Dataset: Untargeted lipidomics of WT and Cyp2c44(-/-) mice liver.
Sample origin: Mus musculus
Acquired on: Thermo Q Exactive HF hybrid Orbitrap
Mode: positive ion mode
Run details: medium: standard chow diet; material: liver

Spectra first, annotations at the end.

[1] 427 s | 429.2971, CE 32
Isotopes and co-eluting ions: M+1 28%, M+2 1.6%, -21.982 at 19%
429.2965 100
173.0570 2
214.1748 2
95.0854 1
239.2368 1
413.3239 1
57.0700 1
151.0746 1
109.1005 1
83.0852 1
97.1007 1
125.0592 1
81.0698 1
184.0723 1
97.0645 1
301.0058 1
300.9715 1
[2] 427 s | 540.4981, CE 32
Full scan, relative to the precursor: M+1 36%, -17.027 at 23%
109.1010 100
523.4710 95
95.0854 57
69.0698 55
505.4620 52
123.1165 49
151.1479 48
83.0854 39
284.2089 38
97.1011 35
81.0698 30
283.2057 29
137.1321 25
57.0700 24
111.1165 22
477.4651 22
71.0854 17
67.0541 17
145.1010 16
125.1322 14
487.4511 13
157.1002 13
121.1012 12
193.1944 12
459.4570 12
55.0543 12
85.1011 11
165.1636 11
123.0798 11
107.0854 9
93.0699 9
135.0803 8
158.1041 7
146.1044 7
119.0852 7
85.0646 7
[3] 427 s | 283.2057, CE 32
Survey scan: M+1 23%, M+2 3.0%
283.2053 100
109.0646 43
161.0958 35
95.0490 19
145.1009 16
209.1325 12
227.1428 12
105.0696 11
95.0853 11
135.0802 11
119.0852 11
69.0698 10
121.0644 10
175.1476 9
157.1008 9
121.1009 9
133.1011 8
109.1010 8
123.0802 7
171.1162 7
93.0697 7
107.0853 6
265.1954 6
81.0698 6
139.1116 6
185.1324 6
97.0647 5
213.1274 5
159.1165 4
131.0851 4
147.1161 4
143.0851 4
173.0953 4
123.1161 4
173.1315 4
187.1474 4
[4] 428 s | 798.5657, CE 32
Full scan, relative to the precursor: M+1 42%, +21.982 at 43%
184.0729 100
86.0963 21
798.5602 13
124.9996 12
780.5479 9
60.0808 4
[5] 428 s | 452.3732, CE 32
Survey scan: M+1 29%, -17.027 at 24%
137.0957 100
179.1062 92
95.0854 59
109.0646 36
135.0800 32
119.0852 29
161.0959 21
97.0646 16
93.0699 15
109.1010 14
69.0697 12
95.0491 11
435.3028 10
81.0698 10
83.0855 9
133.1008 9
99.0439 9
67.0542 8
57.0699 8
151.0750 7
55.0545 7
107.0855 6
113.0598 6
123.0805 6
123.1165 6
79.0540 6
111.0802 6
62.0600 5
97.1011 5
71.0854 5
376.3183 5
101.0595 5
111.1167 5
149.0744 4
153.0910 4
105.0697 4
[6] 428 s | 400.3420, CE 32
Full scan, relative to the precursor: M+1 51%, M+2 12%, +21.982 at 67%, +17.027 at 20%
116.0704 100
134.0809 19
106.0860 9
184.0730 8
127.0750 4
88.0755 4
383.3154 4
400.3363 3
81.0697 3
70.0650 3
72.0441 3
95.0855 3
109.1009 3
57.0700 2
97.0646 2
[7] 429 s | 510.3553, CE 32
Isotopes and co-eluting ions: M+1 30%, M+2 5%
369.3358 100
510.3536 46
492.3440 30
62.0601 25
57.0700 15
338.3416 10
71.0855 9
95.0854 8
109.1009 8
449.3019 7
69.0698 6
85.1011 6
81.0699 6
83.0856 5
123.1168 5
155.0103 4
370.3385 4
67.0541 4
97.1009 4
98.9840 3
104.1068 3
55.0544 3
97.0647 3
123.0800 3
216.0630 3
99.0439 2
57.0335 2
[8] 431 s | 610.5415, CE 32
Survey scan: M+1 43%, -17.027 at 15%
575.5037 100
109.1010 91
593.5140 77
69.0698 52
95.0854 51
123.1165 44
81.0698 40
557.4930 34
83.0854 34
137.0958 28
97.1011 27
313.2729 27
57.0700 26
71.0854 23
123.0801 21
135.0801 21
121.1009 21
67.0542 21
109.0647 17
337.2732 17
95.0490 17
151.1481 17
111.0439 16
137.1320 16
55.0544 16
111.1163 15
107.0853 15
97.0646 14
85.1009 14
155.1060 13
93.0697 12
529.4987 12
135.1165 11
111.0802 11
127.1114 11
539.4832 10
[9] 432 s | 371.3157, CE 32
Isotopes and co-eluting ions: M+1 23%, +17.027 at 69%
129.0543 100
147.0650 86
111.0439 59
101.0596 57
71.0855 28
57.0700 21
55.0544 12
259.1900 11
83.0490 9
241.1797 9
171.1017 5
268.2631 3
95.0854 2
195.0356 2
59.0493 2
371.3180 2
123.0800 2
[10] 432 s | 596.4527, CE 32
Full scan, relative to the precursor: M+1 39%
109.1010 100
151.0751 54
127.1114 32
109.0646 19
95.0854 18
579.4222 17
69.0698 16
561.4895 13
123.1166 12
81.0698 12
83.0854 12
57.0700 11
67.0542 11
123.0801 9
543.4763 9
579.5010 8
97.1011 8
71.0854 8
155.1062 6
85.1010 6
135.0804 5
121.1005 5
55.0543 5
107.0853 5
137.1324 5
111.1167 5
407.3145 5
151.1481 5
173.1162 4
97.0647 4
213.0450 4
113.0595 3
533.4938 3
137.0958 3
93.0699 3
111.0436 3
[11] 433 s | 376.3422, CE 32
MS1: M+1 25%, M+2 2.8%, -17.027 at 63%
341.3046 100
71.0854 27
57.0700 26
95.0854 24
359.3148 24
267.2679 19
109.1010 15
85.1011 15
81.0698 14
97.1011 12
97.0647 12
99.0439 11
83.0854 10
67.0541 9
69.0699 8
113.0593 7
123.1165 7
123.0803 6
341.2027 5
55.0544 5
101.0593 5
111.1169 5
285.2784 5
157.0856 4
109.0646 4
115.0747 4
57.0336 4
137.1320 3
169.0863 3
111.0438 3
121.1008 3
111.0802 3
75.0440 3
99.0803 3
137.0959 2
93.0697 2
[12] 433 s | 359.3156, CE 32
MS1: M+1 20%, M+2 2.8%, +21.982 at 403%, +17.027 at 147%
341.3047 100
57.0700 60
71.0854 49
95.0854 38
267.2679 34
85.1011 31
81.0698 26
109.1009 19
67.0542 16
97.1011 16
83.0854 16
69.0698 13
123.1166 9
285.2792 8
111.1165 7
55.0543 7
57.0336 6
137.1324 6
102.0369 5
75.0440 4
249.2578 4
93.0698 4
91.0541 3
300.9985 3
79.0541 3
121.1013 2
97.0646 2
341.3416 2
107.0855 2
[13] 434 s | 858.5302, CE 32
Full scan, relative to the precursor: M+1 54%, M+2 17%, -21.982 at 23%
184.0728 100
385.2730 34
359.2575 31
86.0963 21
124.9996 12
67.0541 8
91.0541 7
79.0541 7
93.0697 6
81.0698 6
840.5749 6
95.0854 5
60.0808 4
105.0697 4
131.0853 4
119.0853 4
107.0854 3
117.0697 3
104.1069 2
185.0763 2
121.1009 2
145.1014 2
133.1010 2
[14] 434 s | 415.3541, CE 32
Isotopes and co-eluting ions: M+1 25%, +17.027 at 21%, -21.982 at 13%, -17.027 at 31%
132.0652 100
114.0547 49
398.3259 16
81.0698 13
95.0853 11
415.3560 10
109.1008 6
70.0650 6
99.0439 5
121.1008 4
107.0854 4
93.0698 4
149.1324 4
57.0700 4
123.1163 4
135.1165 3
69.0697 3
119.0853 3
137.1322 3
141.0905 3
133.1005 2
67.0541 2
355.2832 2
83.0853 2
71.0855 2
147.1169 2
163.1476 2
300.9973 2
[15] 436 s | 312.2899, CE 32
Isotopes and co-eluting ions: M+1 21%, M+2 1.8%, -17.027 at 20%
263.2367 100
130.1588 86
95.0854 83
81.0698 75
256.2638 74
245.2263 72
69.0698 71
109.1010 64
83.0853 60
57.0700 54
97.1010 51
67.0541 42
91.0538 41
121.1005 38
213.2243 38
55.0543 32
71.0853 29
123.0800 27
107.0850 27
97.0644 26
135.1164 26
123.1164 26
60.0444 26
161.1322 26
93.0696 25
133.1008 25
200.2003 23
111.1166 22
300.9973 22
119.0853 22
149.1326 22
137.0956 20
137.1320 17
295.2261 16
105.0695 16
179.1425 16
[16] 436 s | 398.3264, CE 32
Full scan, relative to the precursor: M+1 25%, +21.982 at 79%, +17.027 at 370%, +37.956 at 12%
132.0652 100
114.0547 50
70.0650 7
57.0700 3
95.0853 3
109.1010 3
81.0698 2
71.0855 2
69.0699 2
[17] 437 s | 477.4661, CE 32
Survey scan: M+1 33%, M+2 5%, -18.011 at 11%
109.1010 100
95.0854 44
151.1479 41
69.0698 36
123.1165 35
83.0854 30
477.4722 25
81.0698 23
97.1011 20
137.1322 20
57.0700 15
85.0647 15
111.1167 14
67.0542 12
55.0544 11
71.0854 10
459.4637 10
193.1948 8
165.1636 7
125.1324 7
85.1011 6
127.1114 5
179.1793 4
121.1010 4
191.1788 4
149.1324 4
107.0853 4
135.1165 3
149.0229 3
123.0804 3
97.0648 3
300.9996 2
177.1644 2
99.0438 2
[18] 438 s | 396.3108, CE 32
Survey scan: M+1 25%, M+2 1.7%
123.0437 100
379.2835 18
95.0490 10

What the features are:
1 (429.2971): Composition C25H42NaO4+; not identified further. This ion alone may not settle the call.
Assigned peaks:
  57.0700 C4H9+
  81.0698 C6H9+
  83.0852 C6H11+
  95.0854 C7H11+
  97.0645 C6H9O+
  97.1007 C7H13+
  109.1005 C8H13+
  125.0592 C7H9O2+
  151.0746 C9H11O2+
  173.0570 C9H10NaO2+
  184.0723 C9H12O4+•
  239.2368 C16H31O+
  429.2965 C25H42NaO4+ precursor
2 (540.4981): Likely formula C33H62O4 ([M+NH4]+, ion C33H66NO4+).
Assigned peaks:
  55.0543 C4H7+
  57.0700 C4H9+
  67.0541 C5H7+
  69.0698 C5H9+
  71.0854 C5H11+
  81.0698 C6H9+
  83.0854 C6H11+
  85.0646 C5H9O+
  85.1011 C6H13+
  93.0699 C7H9+
  95.0854 C7H11+
  97.1011 C7H13+
  107.0854 C8H11+
  109.1010 C8H13+
  111.1165 C8H15+
  119.0852 C9H11+
  125.1322 C9H17+
  135.0803 C9H11O+
  137.1321 C10H17+
  145.1010 C11H13+
  151.1479 C11H19+
  157.1002 C12H13+
  165.1636 C12H21+
  193.1944 C14H25+
  459.4570 C32H59O+
  477.4651 C32H61O2+
  487.4511 C33H59O2+
  505.4620 C33H61O3+
  523.4710 C33H63O4+
3 (283.2057): Composition C20H27O+; not identified further.
Assigned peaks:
  69.0698 C5H9+
  81.0698 C6H9+
  93.0697 C7H9+
  95.0490 C6H7O+
  95.0853 C7H11+
  97.0647 C6H9O+
  105.0696 C8H9+
  107.0853 C8H11+
  109.0646 C7H9O+
  109.1010 C8H13+
  119.0852 C9H11+
  121.0644 C8H9O+
  131.0851 C10H11+
  133.1011 C10H13+
  135.0802 C9H11O+
  139.1116 C9H15O+
  143.0851 C11H11+
  145.1009 C11H13+
  147.1161 C11H15+
  157.1008 C12H13+
  159.1165 C12H15+
  161.0958 C11H13O+
  171.1162 C13H15+
  173.0953 C12H13O+
  173.1315 C13H17+
  175.1476 C13H19+
  185.1324 C14H17+
  187.1474 C14H19+
  209.1325 C16H17+
  213.1274 C15H17O+
  227.1428 C16H19O+
  265.1954 C20H25+
  283.2053 C20H27O+ precursor
4 (798.5657): [M+H]+ of PC 36:4;O, C44H80NO9P.
Assigned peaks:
  60.0808 C3H10N+
  86.0963 C5H12N+
  124.9996 C2H6O4P+
  184.0729 C5H15NO4P+
  780.5479 C44H79NO8P+
  798.5602 C44H81NO9P+ precursor
5 (452.3732): Likely formula C27H46O4 ([M+NH4]+, ion C27H50NO4+).
Assigned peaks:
  55.0545 C4H7+
  57.0699 C4H9+
  67.0542 C5H7+
  69.0697 C5H9+
  71.0854 C5H11+
  79.0540 C6H7+
  81.0698 C6H9+
  83.0855 C6H11+
  93.0699 C7H9+
  95.0491 C6H7O+
  95.0854 C7H11+
  97.0646 C6H9O+
  97.1011 C7H13+
  99.0439 C5H7O2+
  101.0595 C5H9O2+
  105.0697 C8H9+
  107.0855 C8H11+
  109.0646 C7H9O+
  109.1010 C8H13+
  111.0802 C7H11O+
  111.1167 C8H15+
  113.0598 C6H9O2+
  119.0852 C9H11+
  133.1008 C10H13+
  135.0800 C9H11O+
  137.0957 C9H13O+
  151.0750 C9H11O2+
  153.0910 C9H13O2+
  161.0959 C11H13O+
  179.1062 C11H15O2+
  376.3183 C24H42NO2+
6 (400.3420): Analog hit: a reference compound | CCCCCCCCCCCCCCCCCC(=O)NC(C(=O)O)C(C)C | [M+H]+ | delta +15.9949 | +O. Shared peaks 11, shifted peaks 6. Formula C23H45NO4, [M+H]+. The scaffold is a hypothesis.
Assigned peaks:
  57.0700 C4H9+
  72.0441 C3H6NO+
  81.0697 C6H9+
  88.0755 C4H10NO+
  95.0855 C7H11+
  97.0646 C6H9O+
  109.1009 C8H13+
  116.0704 C5H10NO2+
  127.0750 C7H11O2+
  134.0809 C5H12NO3+
  383.3154 C23H43O4+
7 (510.3553): Fragments are those of a lysophosphatidylethanolamine. Mass fits LPE 20:0, C25H52NO7P, as [M+H]+.
Assigned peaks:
  57.0700 C4H9+
  62.0601 C2H8NO+
  69.0698 C5H9+
  71.0855 C5H11+
  81.0699 C6H9+
  83.0856 C6H11+
  85.1011 C6H13+
  95.0854 C7H11+
  109.1009 C8H13+
  155.0103 C3H8O5P+
  338.3416 C22H44NO+
  369.3358 C23H45O3+
  449.3019 C23H46O6P+
  492.3440 C25H51NO6P+
  510.3536 C25H53NO7P+ precursor
8 (610.5415): Fragments are those of a diacylglycerol. Mass fits DG 16:0_18:2, C37H68O5, as [M+NH4]+.
Assigned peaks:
  55.0544 C4H7+
  57.0700 C4H9+
  67.0542 C5H7+
  69.0698 C5H9+
  71.0854 C5H11+
  81.0698 C6H9+
  83.0854 C6H11+
  85.1009 C6H13+
  93.0697 C7H9+
  95.0490 C6H7O+
  95.0854 C7H11+
  97.0646 C6H9O+
  97.1011 C7H13+
  107.0853 C8H11+
  109.0647 C7H9O+
  109.1010 C8H13+
  111.0439 C6H7O2+
  111.0802 C7H11O+
  111.1163 C8H15+
  127.1114 C8H15O+
  135.0801 C9H11O+
  135.1165 C10H15+
  137.0958 C9H13O+
  137.1320 C10H17+
  151.1481 C11H19+
  155.1060 C9H15O2+
  313.2729 C19H37O3+
  337.2732 C21H37O3+
  529.4987 C36H65O2+
  539.4832 C37H63O2+
  557.4930 C37H65O3+
  575.5037 C37H67O4+
  593.5140 C37H69O5+
9 (371.3157): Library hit: Di(2-ethylhexyl) adipate; C22H42O4; [M+H]+; CCCCC(CC)COC(=O)CCCCC(=O)OCC(CC)CCCC. (Fatty Acyls).
Assigned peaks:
  55.0544 C4H7+
  57.0700 C4H9+ (piece *CCCC)
  59.0493 C3H7O+
  71.0855 C5H11+
  83.0490 C5H7O+
  101.0596 C5H9O2+
  111.0439 C6H7O2+
  129.0543 C6H9O3+
  147.0650 C6H11O4+
  241.1797 C14H25O3+ (piece *C(=O)CCCCC(=O)OCC(CC)CCCC)
  259.1900 C14H27O4+ (piece *OC(=O)CCCCC(=O)OCC(CC)CCCC)
  371.3180 C22H43O4+ precursor
10 (596.4527): Likely formula C34H58O7 ([M+NH4]+, ion C34H62NO7+).
Assigned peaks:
  55.0543 C4H7+
  57.0700 C4H9+
  67.0542 C5H7+
  69.0698 C5H9+
  71.0854 C5H11+
  81.0698 C6H9+
  83.0854 C6H11+
  85.1010 C6H13+
  95.0854 C7H11+
  97.0647 C6H9O+
  97.1011 C7H13+
  107.0853 C8H11+
  109.0646 C7H9O+
  109.1010 C8H13+
  111.1167 C8H15+
  127.1114 C8H15O+
  135.0804 C9H11O+
  137.1324 C10H17+
  151.0751 C9H11O2+
  151.1481 C11H19+
  155.1062 C9H15O2+
  173.1162 C9H17O3+
  407.3145 C25H43O4+
  579.4222 C34H59O7+
11 (376.3422): [M+NH4]+ of C21H42O4. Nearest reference: MG 18:0; the fit is partial.
Assigned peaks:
  71.0854 C5H11+
  75.0440 C3H7O2+
  81.0698 C6H9+
  83.0854 C6H11+
  85.1011 C6H13+
  93.0697 C7H9+
  95.0854 C7H11+
  97.1011 C7H13+
  101.0593 C5H9O2+
  109.1010 C8H13+
  111.1169 C8H15+
  137.1320 C10H17+
  267.2679 C18H35O+
  285.2784 C18H37O2+
  341.3046 C21H41O3+
12 (359.3156): Composition C21H43O4+; not identified further.
Assigned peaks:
  55.0543 C4H7+
  57.0336 C3H5O+
  57.0700 C4H9+
  67.0542 C5H7+
  69.0698 C5H9+
  71.0854 C5H11+
  81.0698 C6H9+
  83.0854 C6H11+
  85.1011 C6H13+
  95.0854 C7H11+
  97.1011 C7H13+
  109.1009 C8H13+
  111.1165 C8H15+
  137.1324 C10H17+
  267.2679 C18H35O+
  285.2792 C18H37O2+
  341.3047 C21H41O3+
13 (858.5302): Likely formula C48H76NO10P ([M+H]+, ion C48H77NO10P+). Class: Glycerophospholipids.
Assigned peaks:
  60.0808 C3H10N+
  67.0541 C5H7+
  79.0541 C6H7+
  81.0698 C6H9+
  86.0963 C5H12N+
  91.0541 C7H7+
  93.0697 C7H9+
  95.0854 C7H11+
  105.0697 C8H9+
  124.9996 C2H6O4P+
  184.0728 C5H15NO4P+
  359.2575 C23H35O3+
14 (415.3541): Likely formula C23H43NO4 ([M+NH4]+, ion C23H47N2O4+).
Assigned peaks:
  70.0650 C4H8N+
  81.0698 C6H9+
  93.0698 C7H9+
  95.0853 C7H11+
  99.0439 C5H7O2+
  107.0854 C8H11+
  109.1008 C8H13+
  114.0547 C5H8NO2+
  132.0652 C5H10NO3+
  149.1324 C11H17+
  398.3259 C23H44NO4+
  415.3560 C23H47N2O4+ precursor
15 (312.2899): Composition C19H38NO2+; not identified further.
Assigned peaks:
  55.0543 C4H7+
  57.0700 C4H9+
  67.0541 C5H7+
  69.0698 C5H9+
  71.0853 C5H11+
  81.0698 C6H9+
  83.0853 C6H11+
  91.0538 C7H7+
  93.0696 C7H9+
  95.0854 C7H11+
  97.0644 C6H9O+
  97.1010 C7H13+
  105.0695 C8H9+
  107.0850 C8H11+
  109.1010 C8H13+
  111.1166 C8H15+
  119.0853 C9H11+
  133.1008 C10H13+
  135.1164 C10H15+
  137.0956 C9H13O+
  137.1320 C10H17+
  149.1326 C11H17+
  161.1322 C12H17+
  200.2003 C12H26NO+
  245.2263 C18H29+
  256.2638 C16H34NO+
  263.2367 C18H31O+
16 (398.3264): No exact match. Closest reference: Ser-C18:0, CCCCCCCCCCCCCCCCCC(=O)NC(CO)C(=O)O ([M+H]+ 372.3108), shifted by +26.0157 (+C2H2). 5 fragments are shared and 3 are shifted. That gives C23H43NO4 ([M+H]+). Suggests C2H2 more (two carbons and a double bond). The scaffold is a hypothesis. May be an in-source fragment of 14.
Assigned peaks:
  81.0698 C6H9+
  95.0853 C7H11+
  109.1010 C8H13+
  114.0547 C5H8NO2+
  132.0652 C5H10NO3+
17 (477.4661): Composition C32H61O2+; not identified further.
Assigned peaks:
  55.0544 C4H7+
  57.0700 C4H9+
  67.0542 C5H7+
  69.0698 C5H9+
  71.0854 C5H11+
  81.0698 C6H9+
  83.0854 C6H11+
  85.0647 C5H9O+
  85.1011 C6H13+
  95.0854 C7H11+
  97.1011 C7H13+
  109.1010 C8H13+
  111.1167 C8H15+
  125.1324 C9H17+
  127.1114 C8H15O+
  137.1322 C10H17+
  151.1479 C11H19+
  165.1636 C12H21+
  179.1793 C13H23+
  193.1948 C14H25+
18 (396.3108): Likely formula C23H38O4 ([M+NH4]+, ion C23H42NO4+).
Assigned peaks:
  95.0490 C6H7O+
  123.0437 C7H7O2+
  379.2835 C23H39O4+
